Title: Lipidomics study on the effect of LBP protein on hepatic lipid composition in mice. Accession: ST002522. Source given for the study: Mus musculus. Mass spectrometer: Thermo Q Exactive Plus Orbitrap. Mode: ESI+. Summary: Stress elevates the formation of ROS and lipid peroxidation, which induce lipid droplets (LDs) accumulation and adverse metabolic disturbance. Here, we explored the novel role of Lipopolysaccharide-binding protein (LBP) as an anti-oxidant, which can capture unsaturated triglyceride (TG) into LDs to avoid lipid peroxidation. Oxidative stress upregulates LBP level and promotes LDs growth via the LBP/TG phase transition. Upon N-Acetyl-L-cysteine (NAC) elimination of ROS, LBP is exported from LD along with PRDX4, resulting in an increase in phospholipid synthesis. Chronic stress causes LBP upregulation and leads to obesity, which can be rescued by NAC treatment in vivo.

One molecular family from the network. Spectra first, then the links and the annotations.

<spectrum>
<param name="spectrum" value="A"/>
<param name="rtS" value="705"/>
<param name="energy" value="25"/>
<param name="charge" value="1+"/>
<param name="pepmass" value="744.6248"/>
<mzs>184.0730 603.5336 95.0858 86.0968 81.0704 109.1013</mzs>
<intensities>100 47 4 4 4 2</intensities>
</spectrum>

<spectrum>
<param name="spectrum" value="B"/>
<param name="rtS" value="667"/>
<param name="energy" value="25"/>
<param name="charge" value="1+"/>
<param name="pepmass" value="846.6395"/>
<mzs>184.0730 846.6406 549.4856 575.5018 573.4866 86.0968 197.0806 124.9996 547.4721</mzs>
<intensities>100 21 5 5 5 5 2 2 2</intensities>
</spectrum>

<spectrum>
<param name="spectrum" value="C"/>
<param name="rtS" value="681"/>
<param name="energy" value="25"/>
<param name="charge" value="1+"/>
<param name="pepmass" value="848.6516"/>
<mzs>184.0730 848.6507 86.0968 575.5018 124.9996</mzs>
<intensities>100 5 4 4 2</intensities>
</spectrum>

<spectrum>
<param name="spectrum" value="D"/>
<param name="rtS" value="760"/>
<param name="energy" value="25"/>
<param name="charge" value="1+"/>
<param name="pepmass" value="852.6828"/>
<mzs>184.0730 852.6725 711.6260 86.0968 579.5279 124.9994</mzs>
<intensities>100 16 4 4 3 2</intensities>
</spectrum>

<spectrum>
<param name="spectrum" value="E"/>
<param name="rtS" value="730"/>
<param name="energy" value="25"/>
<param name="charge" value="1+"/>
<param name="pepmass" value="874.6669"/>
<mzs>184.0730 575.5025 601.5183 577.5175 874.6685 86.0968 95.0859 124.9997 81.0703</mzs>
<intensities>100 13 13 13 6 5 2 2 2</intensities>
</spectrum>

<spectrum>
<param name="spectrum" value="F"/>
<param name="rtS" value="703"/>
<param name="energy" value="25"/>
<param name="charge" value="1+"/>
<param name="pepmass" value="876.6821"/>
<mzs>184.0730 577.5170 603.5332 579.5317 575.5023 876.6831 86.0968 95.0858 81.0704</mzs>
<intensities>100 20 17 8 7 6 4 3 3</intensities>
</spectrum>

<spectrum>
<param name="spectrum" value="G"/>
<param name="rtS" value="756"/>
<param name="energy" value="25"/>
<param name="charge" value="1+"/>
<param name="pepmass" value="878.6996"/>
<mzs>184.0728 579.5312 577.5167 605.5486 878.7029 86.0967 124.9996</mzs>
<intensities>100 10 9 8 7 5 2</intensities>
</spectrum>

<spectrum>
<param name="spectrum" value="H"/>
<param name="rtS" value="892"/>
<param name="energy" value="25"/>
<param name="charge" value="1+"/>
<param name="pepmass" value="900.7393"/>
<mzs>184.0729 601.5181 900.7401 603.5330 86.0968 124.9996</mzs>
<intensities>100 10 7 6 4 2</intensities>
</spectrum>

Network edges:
D = C +H4 (4.0312)
C = B +H2 (2.0121)
E = B +C2H4 (28.0274)
G = E +H4 (4.0327)
F = E +H2 (2.0152)
F = A +C9H8O (132.0573)
H = A +C9H16O2 (156.1145)

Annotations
D: Level 3: PC O-42:4 | C50H94NO7P | [M+H]+. Only the total of carbons and double bonds is known.
C: Level 3: PC O-42:6 | C50H90NO7P | [M+H]+. Only the total of carbons and double bonds is known.
B: Level 3: PC O-42:7 | C50H88NO7P | [M+H]+. Sum composition; the individual chains are not resolved.
E: Level 3: PC O-44:7 | C52H92NO7P | [M+H]+.
G: Level 3: PC O-44:5 | C52H96NO7P | [M+H]+.
F: [M+H]+ of PC O-44:6, C52H94NO7P (rule-based lipid annotation).
A: Ion formula probably C43H87NO6P+.
H: Fragments are those of a phosphatidylcholine. Mass fits PC 44:1, C52H102NO8P, as [M+H]+. Only the total of carbons and double bonds is known.
